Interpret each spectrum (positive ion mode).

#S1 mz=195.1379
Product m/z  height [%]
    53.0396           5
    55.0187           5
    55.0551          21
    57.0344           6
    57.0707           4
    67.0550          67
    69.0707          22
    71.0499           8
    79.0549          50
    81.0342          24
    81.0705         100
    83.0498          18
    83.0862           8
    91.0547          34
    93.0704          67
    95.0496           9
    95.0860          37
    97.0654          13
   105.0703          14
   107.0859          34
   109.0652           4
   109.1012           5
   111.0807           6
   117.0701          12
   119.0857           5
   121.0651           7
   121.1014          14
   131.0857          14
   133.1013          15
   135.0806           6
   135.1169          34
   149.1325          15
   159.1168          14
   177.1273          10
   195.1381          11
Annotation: Composition C12H19O2+; not identified further. Energy setting: 27.5.
Annotated peaks: 53.0396 C4H5+; 55.0187 C3H3O+; 55.0551 C4H7+; 57.0344 C3H5O+; 57.0707 C4H9+; 67.0550 C5H7+; 69.0707 C5H9+; 71.0499 C4H7O+; 79.0549 C6H7+; 81.0342 C5H5O+; 81.0705 C6H9+; 83.0498 C5H7O+; 83.0862 C6H11+; 91.0547 C7H7+; 93.0704 C7H9+; 95.0496 C6H7O+; 95.0860 C7H11+; 97.0654 C6H9O+; 105.0703 C8H9+; 107.0859 C8H11+; 109.0652 C7H9O+; 109.1012 C8H13+; 111.0807 C7H11O+; 117.0701 C9H9+; 119.0857 C9H11+; 121.0651 C8H9O+; 121.1014 C9H13+; 131.0857 C10H11+; 133.1013 C10H13+; 135.0806 C9H11O+; 135.1169 C10H15+; 149.1325 C11H17+; 159.1168 C12H15+; 177.1273 C12H17O+; 195.1381 precursor

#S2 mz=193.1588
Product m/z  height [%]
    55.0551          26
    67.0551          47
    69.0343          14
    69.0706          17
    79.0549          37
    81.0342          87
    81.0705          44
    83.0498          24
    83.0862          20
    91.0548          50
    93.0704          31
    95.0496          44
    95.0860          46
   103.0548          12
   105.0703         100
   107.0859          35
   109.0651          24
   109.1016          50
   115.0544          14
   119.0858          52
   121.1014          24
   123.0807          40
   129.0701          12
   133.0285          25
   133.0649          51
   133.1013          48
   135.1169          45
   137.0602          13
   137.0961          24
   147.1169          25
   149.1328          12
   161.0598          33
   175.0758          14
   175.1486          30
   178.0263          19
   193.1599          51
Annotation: Composition C13H21O+; not identified further. Energy setting: 27.5.
Annotated peaks: 55.0551 C4H7+; 67.0551 C5H7+; 69.0343 C4H5O+; 69.0706 C5H9+; 79.0549 C6H7+; 81.0342 C5H5O+; 81.0705 C6H9+; 83.0498 C5H7O+; 83.0862 C6H11+; 91.0548 C7H7+; 93.0704 C7H9+; 95.0496 C6H7O+; 95.0860 C7H11+; 103.0548 C8H7+; 105.0703 C8H9+; 107.0859 C8H11+; 109.0651 C7H9O+; 109.1016 C8H13+; 119.0858 C9H11+; 121.1014 C9H13+; 123.0807 C8H11O+; 133.1013 C10H13+; 135.1169 C10H15+; 137.0961 C9H13O+; 147.1169 C11H15+; 149.1328 C11H17+; 175.1486 C13H19+; 193.1599 precursor
Chance of each structure for C13H20O [M+H]+: 0.07 2,4,7-Tridecatrienal, CCCCCC=CCC=CC=CC=O; 0.07 C=CCCCCCCCc1ccco1 (in silico); 0.86 not listed

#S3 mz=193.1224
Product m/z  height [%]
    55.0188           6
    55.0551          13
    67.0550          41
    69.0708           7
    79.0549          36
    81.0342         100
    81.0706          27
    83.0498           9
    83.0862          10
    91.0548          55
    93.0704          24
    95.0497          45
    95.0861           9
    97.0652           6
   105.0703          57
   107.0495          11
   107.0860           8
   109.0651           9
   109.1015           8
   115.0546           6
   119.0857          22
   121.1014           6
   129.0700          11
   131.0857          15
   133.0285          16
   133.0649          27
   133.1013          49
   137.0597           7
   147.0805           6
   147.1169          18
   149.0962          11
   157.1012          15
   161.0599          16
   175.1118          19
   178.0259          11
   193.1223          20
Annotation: Composition C12H17O2+; not identified further. Energy setting: 27.5.
Annotated peaks: 55.0188 C3H3O+; 55.0551 C4H7+; 67.0550 C5H7+; 69.0708 C5H9+; 79.0549 C6H7+; 81.0342 C5H5O+; 81.0706 C6H9+; 83.0498 C5H7O+; 83.0862 C6H11+; 91.0548 C7H7+; 93.0704 C7H9+; 95.0497 C6H7O+; 95.0861 C7H11+; 97.0652 C6H9O+; 105.0703 C8H9+; 107.0495 C7H7O+; 107.0860 C8H11+; 109.0651 C7H9O+; 109.1015 C8H13+; 115.0546 C9H7+; 119.0857 C9H11+; 121.1014 C9H13+; 129.0700 C10H9+; 131.0857 C10H11+; 133.0649 C9H9O+; 133.1013 C10H13+; 137.0597 C8H9O2+; 147.0805 C10H11O+; 147.1169 C11H15+; 149.0962 C10H13O+; 157.1012 C12H13+; 175.1118 C12H15O+; 193.1223 precursor

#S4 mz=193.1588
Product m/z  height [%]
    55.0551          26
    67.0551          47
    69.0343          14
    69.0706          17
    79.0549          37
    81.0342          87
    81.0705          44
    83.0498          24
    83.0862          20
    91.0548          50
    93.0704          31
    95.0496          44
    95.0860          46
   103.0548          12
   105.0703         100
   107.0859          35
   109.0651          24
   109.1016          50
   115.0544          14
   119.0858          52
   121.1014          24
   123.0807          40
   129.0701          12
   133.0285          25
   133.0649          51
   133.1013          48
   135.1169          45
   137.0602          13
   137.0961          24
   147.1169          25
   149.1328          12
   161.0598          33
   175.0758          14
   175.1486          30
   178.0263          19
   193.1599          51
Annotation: Composition C13H21O+; not identified further. Energy setting: 27.5.
Annotated peaks: 55.0551 C4H7+; 67.0551 C5H7+; 69.0343 C4H5O+; 69.0706 C5H9+; 79.0549 C6H7+; 81.0342 C5H5O+; 81.0705 C6H9+; 83.0498 C5H7O+; 83.0862 C6H11+; 91.0548 C7H7+; 93.0704 C7H9+; 95.0496 C6H7O+; 95.0860 C7H11+; 103.0548 C8H7+; 105.0703 C8H9+; 107.0859 C8H11+; 109.0651 C7H9O+; 109.1016 C8H13+; 119.0858 C9H11+; 121.1014 C9H13+; 123.0807 C8H11O+; 133.1013 C10H13+; 135.1169 C10H15+; 137.0961 C9H13O+; 147.1169 C11H15+; 149.1328 C11H17+; 175.1486 C13H19+; 193.1599 precursor
Chance of each structure for C13H20O [M+H]+: 0.07 2,4,7-Tridecatrienal, CCCCCC=CCC=CC=CC=O; 0.07 C=CCCCCCCCc1ccco1 (in silico); 0.86 not listed

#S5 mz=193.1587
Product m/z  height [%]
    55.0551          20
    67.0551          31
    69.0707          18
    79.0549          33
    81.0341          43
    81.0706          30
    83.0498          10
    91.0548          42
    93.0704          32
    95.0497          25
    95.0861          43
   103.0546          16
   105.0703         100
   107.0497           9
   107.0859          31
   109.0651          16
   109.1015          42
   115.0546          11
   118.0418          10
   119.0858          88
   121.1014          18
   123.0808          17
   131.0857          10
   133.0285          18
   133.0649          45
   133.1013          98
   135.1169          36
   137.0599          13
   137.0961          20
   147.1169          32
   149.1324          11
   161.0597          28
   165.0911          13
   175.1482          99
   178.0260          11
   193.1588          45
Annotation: Composition C13H21O+; not identified further. Energy setting: 27.5.
Annotated peaks: 55.0551 C4H7+; 67.0551 C5H7+; 69.0707 C5H9+; 79.0549 C6H7+; 81.0341 C5H5O+; 81.0706 C6H9+; 83.0498 C5H7O+; 91.0548 C7H7+; 93.0704 C7H9+; 95.0497 C6H7O+; 95.0861 C7H11+; 103.0546 C8H7+; 105.0703 C8H9+; 107.0497 C7H7O+; 107.0859 C8H11+; 109.0651 C7H9O+; 109.1015 C8H13+; 119.0858 C9H11+; 121.1014 C9H13+; 123.0808 C8H11O+; 131.0857 C10H11+; 133.1013 C10H13+; 135.1169 C10H15+; 137.0961 C9H13O+; 147.1169 C11H15+; 149.1324 C11H17+; 175.1482 C13H19+; 193.1588 precursor

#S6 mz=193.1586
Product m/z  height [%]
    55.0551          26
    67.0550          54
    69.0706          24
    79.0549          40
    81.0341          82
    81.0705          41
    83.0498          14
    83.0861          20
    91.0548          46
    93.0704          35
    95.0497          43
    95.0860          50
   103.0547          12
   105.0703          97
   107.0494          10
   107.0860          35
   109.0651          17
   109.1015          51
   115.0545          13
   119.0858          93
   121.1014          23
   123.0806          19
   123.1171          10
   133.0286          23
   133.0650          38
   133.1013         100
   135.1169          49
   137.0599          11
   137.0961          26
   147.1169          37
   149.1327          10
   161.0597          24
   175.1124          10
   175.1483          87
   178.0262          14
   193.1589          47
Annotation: Composition C13H21O+; not identified further. Energy setting: 27.5.
Annotated peaks: 55.0551 C4H7+; 67.0550 C5H7+; 69.0706 C5H9+; 79.0549 C6H7+; 81.0341 C5H5O+; 81.0705 C6H9+; 83.0498 C5H7O+; 83.0861 C6H11+; 91.0548 C7H7+; 93.0704 C7H9+; 95.0497 C6H7O+; 95.0860 C7H11+; 103.0547 C8H7+; 105.0703 C8H9+; 107.0494 C7H7O+; 107.0860 C8H11+; 109.0651 C7H9O+; 109.1015 C8H13+; 119.0858 C9H11+; 121.1014 C9H13+; 123.0806 C8H11O+; 123.1171 C9H15+; 133.1013 C10H13+; 135.1169 C10H15+; 137.0961 C9H13O+; 147.1169 C11H15+; 149.1327 C11H17+; 175.1483 C13H19+; 193.1589 precursor

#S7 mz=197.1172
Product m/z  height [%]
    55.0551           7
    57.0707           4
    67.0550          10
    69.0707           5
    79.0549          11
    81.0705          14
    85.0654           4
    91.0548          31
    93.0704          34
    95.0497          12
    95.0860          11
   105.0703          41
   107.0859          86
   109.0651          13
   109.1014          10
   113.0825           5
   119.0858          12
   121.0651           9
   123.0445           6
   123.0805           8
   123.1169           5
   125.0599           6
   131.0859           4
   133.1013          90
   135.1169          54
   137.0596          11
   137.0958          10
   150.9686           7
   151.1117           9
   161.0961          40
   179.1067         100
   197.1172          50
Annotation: Putatively Loliolide (C11H16O3, [M+H]+): CC1(C)CC(O)CC2(C)OC(=O)C=C12. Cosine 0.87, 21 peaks. Energy setting: 27.5.
Annotated peaks: 79.0549 C6H7+; 81.0705 C6H9+; 91.0548 C7H7+; 93.0704 C7H9+; 95.0497 C6H7O+; 95.0860 C7H11+; 105.0703 C8H9+; 107.0859 C8H11+; 109.0651 C7H9O+; 109.1014 C8H13+; 119.0858 C9H11+; 121.0651 C8H9O+; 123.0445 C7H7O2+; 123.0805 C8H11O+; 123.1169 C9H15+; 131.0859 C10H11+; 133.1013 C10H13+; 135.1169 C10H15+; 137.0596 C8H9O2+; 137.0958 C9H13O+; 151.1117 C10H15O+; 161.0961 C11H13O+; 179.1067 C11H15O2+; 197.1172 precursor

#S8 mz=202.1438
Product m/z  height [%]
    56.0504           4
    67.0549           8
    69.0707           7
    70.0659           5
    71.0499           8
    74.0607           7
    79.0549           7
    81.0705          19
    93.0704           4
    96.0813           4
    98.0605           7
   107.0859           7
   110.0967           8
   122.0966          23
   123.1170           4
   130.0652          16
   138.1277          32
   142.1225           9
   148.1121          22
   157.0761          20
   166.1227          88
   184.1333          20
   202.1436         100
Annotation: Ion C10H20NO3+, likely [M+H]+ of C10H19NO3; structure open. Energy setting: 27.5.
Annotated peaks: 56.0504 C3H6N+; 67.0549 C5H7+; 69.0707 C5H9+; 70.0659 C4H8N+; 71.0499 C4H7O+; 74.0607 C3H8NO+; 79.0549 C6H7+; 81.0705 C6H9+; 93.0704 C7H9+; 96.0813 C6H10N+; 98.0605 C5H8NO+; 107.0859 C8H11+; 110.0967 C7H12N+; 122.0966 C8H12N+; 123.1170 C9H15+; 138.1277 C9H16N+; 142.1225 C8H16NO+; 148.1121 C10H14N+; 166.1227 C10H16NO+; 184.1333 C10H18NO2+; 202.1436 precursor

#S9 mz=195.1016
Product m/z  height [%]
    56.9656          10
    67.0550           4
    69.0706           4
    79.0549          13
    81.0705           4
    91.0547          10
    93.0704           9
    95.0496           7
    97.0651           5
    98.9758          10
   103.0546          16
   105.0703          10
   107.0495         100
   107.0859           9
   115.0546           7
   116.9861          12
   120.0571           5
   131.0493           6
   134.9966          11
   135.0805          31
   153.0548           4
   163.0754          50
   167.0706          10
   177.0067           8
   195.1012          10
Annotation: Composition C11H15O3+; not identified further. Energy setting: 27.5.
Annotated peaks: 67.0550 C5H7+; 69.0706 C5H9+; 79.0549 C6H7+; 81.0705 C6H9+; 91.0547 C7H7+; 93.0704 C7H9+; 95.0496 C6H7O+; 97.0651 C6H9O+; 103.0546 C8H7+; 105.0703 C8H9+; 107.0495 C7H7O+; 107.0859 C8H11+; 115.0546 C9H7+; 131.0493 C9H7O+; 135.0805 C9H11O+; 153.0548 C8H9O3+; 163.0754 C10H11O2+; 167.0706 C9H11O3+; 195.1012 precursor

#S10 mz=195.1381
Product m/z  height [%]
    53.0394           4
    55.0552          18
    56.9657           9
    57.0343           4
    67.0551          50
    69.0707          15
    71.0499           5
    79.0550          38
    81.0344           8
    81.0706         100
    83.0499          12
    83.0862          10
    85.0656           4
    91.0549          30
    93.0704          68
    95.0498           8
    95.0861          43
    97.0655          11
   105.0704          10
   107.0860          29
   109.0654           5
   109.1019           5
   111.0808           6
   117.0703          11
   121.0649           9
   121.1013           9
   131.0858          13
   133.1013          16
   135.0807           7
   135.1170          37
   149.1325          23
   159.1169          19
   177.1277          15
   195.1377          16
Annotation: Composition C12H19O2+; not identified further. Energy setting: 27.5.
Annotated peaks: 53.0394 C4H5+; 55.0552 C4H7+; 57.0343 C3H5O+; 67.0551 C5H7+; 69.0707 C5H9+; 71.0499 C4H7O+; 79.0550 C6H7+; 81.0344 C5H5O+; 81.0706 C6H9+; 83.0499 C5H7O+; 83.0862 C6H11+; 85.0656 C5H9O+; 91.0549 C7H7+; 93.0704 C7H9+; 95.0498 C6H7O+; 95.0861 C7H11+; 97.0655 C6H9O+; 105.0704 C8H9+; 107.0860 C8H11+; 109.0654 C7H9O+; 109.1019 C8H13+; 111.0808 C7H11O+; 117.0703 C9H9+; 121.0649 C8H9O+; 121.1013 C9H13+; 131.0858 C10H11+; 133.1013 C10H13+; 135.0807 C9H11O+; 135.1170 C10H15+; 149.1325 C11H17+; 159.1169 C12H15+; 177.1277 C12H17O+; 195.1377 precursor

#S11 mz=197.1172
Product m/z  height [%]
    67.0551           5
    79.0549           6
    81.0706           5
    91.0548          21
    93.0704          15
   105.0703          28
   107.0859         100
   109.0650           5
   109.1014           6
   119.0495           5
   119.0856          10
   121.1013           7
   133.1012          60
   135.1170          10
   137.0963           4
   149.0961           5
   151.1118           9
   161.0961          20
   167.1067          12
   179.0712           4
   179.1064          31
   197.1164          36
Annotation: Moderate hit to Loliolide, CC1(C)CC(O)CC2(C)OC(=O)C=C12; C11H16O3 as [M+H]+. The formula is firmer than the structure. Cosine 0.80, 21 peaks. Energy setting: 27.5.
Annotated peaks: 79.0549 C6H7+; 81.0706 C6H9+; 91.0548 C7H7+; 93.0704 C7H9+; 105.0703 C8H9+; 107.0859 C8H11+; 109.0650 C7H9O+; 109.1014 C8H13+; 119.0495 C8H7O+; 119.0856 C9H11+; 133.1012 C10H13+; 135.1170 C10H15+; 137.0963 C9H13O+; 151.1118 C10H15O+; 161.0961 C11H13O+; 179.1064 C11H15O2+; 197.1164 precursor

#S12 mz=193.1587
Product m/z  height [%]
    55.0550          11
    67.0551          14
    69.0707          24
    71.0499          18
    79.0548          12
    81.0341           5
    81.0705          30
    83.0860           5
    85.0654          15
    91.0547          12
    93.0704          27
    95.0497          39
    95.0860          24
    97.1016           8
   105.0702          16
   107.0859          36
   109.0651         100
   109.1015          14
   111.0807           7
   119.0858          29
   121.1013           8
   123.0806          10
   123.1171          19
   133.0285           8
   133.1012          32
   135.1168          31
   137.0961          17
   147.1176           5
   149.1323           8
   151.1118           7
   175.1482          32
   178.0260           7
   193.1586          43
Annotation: Composition C13H21O+; not identified further. Energy setting: 27.5.
Annotated peaks: 55.0550 C4H7+; 67.0551 C5H7+; 69.0707 C5H9+; 71.0499 C4H7O+; 79.0548 C6H7+; 81.0341 C5H5O+; 81.0705 C6H9+; 83.0860 C6H11+; 85.0654 C5H9O+; 91.0547 C7H7+; 93.0704 C7H9+; 95.0497 C6H7O+; 95.0860 C7H11+; 97.1016 C7H13+; 105.0702 C8H9+; 107.0859 C8H11+; 109.0651 C7H9O+; 109.1015 C8H13+; 111.0807 C7H11O+; 119.0858 C9H11+; 121.1013 C9H13+; 123.0806 C8H11O+; 123.1171 C9H15+; 133.1012 C10H13+; 135.1168 C10H15+; 137.0961 C9H13O+; 147.1176 C11H15+; 149.1323 C11H17+; 151.1118 C10H15O+; 175.1482 C13H19+; 193.1586 precursor
Chance of each structure for C13H20O [M+H]+: 0.39 Ionone, CC(=O)C=CC1C(C)=CCCC1(C)C; 0.10 pseudoionone, CC(=O)C=CC=C(C)CCC=C(C)C; 0.04 7-methyl-4-propan-2-yl-1,3,3a,4,5,7a-hexahydroinden-2-one, CC1=CCC(C(C)C)C2CC(=O)CC12; 0.47 not listed

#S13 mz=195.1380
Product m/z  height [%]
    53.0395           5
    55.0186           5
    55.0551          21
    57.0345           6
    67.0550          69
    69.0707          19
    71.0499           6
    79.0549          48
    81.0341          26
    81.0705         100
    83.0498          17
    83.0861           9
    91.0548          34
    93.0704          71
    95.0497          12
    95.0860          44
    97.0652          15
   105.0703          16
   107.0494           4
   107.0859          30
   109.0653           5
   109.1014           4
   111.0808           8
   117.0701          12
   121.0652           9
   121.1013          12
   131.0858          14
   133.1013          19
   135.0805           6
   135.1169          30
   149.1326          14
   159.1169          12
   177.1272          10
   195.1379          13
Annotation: Composition C12H19O2+; not identified further. Energy setting: 27.5.
Annotated peaks: 53.0395 C4H5+; 55.0186 C3H3O+; 55.0551 C4H7+; 57.0345 C3H5O+; 67.0550 C5H7+; 69.0707 C5H9+; 71.0499 C4H7O+; 79.0549 C6H7+; 81.0341 C5H5O+; 81.0705 C6H9+; 83.0498 C5H7O+; 83.0861 C6H11+; 91.0548 C7H7+; 93.0704 C7H9+; 95.0497 C6H7O+; 95.0860 C7H11+; 97.0652 C6H9O+; 105.0703 C8H9+; 107.0494 C7H7O+; 107.0859 C8H11+; 109.0653 C7H9O+; 109.1014 C8H13+; 111.0808 C7H11O+; 117.0701 C9H9+; 121.0652 C8H9O+; 121.1013 C9H13+; 131.0858 C10H11+; 133.1013 C10H13+; 135.0805 C9H11O+; 135.1169 C10H15+; 149.1326 C11H17+; 159.1169 C12H15+; 177.1272 C12H17O+; 195.1379 precursor

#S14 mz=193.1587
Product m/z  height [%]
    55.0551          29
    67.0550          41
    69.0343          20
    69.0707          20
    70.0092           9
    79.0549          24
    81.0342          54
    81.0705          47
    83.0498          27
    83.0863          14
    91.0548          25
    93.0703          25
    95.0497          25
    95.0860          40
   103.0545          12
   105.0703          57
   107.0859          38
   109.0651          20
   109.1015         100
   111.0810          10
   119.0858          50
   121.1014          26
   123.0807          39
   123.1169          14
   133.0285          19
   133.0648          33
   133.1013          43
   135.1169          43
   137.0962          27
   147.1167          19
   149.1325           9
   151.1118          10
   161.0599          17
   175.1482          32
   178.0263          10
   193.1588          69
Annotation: Composition C13H21O+; not identified further. Energy setting: 27.5.
Annotated peaks: 55.0551 C4H7+; 67.0550 C5H7+; 69.0343 C4H5O+; 69.0707 C5H9+; 79.0549 C6H7+; 81.0342 C5H5O+; 81.0705 C6H9+; 83.0498 C5H7O+; 83.0863 C6H11+; 91.0548 C7H7+; 93.0703 C7H9+; 95.0497 C6H7O+; 95.0860 C7H11+; 103.0545 C8H7+; 105.0703 C8H9+; 107.0859 C8H11+; 109.0651 C7H9O+; 109.1015 C8H13+; 111.0810 C7H11O+; 119.0858 C9H11+; 121.1014 C9H13+; 123.0807 C8H11O+; 123.1169 C9H15+; 133.1013 C10H13+; 135.1169 C10H15+; 137.0962 C9H13O+; 147.1167 C11H15+; 149.1325 C11H17+; 151.1118 C10H15O+; 175.1482 C13H19+; 193.1588 precursor
Chance of each structure for C13H20O [M+H]+: 0.07 2,4,7-Tridecatrienal, CCCCCC=CCC=CC=CC=O; 0.07 C=CCCCCCCCc1ccco1 (in silico); 0.86 not listed

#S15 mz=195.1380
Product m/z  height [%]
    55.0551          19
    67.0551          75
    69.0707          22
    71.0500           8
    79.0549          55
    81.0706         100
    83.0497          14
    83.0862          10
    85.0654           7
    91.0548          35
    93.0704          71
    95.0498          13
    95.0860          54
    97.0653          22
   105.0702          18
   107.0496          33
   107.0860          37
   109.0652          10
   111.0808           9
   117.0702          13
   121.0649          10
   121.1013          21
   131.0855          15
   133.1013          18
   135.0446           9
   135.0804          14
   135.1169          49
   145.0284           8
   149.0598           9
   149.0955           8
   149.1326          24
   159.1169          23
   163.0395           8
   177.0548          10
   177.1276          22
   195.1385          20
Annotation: Composition C12H19O2+; not identified further. Energy setting: 27.5.
Annotated peaks: 55.0551 C4H7+; 67.0551 C5H7+; 69.0707 C5H9+; 71.0500 C4H7O+; 79.0549 C6H7+; 81.0706 C6H9+; 83.0497 C5H7O+; 83.0862 C6H11+; 85.0654 C5H9O+; 91.0548 C7H7+; 93.0704 C7H9+; 95.0498 C6H7O+; 95.0860 C7H11+; 97.0653 C6H9O+; 105.0702 C8H9+; 107.0496 C7H7O+; 107.0860 C8H11+; 109.0652 C7H9O+; 111.0808 C7H11O+; 117.0702 C9H9+; 121.0649 C8H9O+; 121.1013 C9H13+; 131.0855 C10H11+; 133.1013 C10H13+; 135.0804 C9H11O+; 135.1169 C10H15+; 149.0955 C10H13O+; 149.1326 C11H17+; 159.1169 C12H15+; 177.1276 C12H17O+; 195.1385 precursor

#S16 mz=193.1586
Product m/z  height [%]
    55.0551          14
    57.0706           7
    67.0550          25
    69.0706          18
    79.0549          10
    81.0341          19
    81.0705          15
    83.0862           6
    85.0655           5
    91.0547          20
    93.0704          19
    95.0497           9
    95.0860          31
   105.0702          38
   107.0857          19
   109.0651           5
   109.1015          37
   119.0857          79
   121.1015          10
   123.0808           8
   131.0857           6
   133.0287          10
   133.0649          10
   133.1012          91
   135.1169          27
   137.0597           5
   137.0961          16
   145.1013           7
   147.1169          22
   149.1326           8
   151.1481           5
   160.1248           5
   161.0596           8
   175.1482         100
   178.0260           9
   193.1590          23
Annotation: Composition C13H21O+; not identified further. Energy setting: 27.5.
Annotated peaks: 55.0551 C4H7+; 57.0706 C4H9+; 67.0550 C5H7+; 69.0706 C5H9+; 79.0549 C6H7+; 81.0341 C5H5O+; 81.0705 C6H9+; 83.0862 C6H11+; 85.0655 C5H9O+; 91.0547 C7H7+; 93.0704 C7H9+; 95.0497 C6H7O+; 95.0860 C7H11+; 105.0702 C8H9+; 107.0857 C8H11+; 109.0651 C7H9O+; 109.1015 C8H13+; 119.0857 C9H11+; 121.1015 C9H13+; 123.0808 C8H11O+; 131.0857 C10H11+; 133.1012 C10H13+; 135.1169 C10H15+; 137.0961 C9H13O+; 145.1013 C11H13+; 147.1169 C11H15+; 149.1326 C11H17+; 151.1481 C11H19+; 175.1482 C13H19+; 193.1590 precursor

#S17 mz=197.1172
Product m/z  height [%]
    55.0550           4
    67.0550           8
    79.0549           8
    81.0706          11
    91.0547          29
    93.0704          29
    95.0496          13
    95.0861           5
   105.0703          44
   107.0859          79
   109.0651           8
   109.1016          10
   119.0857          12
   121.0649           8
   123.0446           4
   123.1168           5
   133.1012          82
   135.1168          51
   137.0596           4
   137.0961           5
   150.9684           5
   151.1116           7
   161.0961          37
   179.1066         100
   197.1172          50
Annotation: [M+H]+ of Loliolide (C11H16O3); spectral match. CC1(C)CC(O)CC2(C)OC(=O)C=C12. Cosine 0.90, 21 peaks. Energy setting: 27.5.
Annotated peaks: 79.0549 C6H7+; 81.0706 C6H9+; 91.0547 C7H7+; 93.0704 C7H9+; 95.0496 C6H7O+; 95.0861 C7H11+; 105.0703 C8H9+; 107.0859 C8H11+; 109.0651 C7H9O+; 109.1016 C8H13+; 119.0857 C9H11+; 121.0649 C8H9O+; 123.0446 C7H7O2+; 123.1168 C9H15+; 133.1012 C10H13+; 135.1168 C10H15+; 137.0596 C8H9O2+; 137.0961 C9H13O+; 151.1116 C10H15O+; 161.0961 C11H13O+; 179.1066 C11H15O2+; 197.1172 precursor

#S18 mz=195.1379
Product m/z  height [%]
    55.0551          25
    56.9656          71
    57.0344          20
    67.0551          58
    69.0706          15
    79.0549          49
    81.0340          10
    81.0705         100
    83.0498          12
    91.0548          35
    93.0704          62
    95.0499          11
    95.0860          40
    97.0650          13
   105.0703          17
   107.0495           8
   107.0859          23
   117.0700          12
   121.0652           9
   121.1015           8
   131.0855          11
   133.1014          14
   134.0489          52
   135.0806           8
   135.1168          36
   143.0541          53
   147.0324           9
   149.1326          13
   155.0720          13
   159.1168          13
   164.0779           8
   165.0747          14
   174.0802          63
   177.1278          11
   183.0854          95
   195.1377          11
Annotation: Composition C12H19O2+; not identified further. Energy setting: 27.5.
Annotated peaks: 55.0551 C4H7+; 57.0344 C3H5O+; 67.0551 C5H7+; 69.0706 C5H9+; 79.0549 C6H7+; 81.0340 C5H5O+; 81.0705 C6H9+; 83.0498 C5H7O+; 91.0548 C7H7+; 93.0704 C7H9+; 95.0499 C6H7O+; 95.0860 C7H11+; 97.0650 C6H9O+; 105.0703 C8H9+; 107.0495 C7H7O+; 107.0859 C8H11+; 117.0700 C9H9+; 121.0652 C8H9O+; 121.1015 C9H13+; 131.0855 C10H11+; 133.1014 C10H13+; 135.0806 C9H11O+; 135.1168 C10H15+; 149.1326 C11H17+; 159.1168 C12H15+; 177.1278 C12H17O+; 195.1377 precursor
Chance of each structure for C12H18O2 [M+H]+: 0.25 Sedanolide, CCCCC1OC(=O)C2=CCCCC21; 0.09 C=C(C)C1CC=C(C)C(OC(C)=O)C1; 0.04 Pinocarvyl acetate, trans-, C=C1C(OC(C)=O)CC2CC1C2(C)C; 0.62 not listed

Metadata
Species named by the depositors: Morus alba
Instrument: Q Exactive
Dataset: Reference metabolome of Morus alba, several tissues, redundant spectra removed
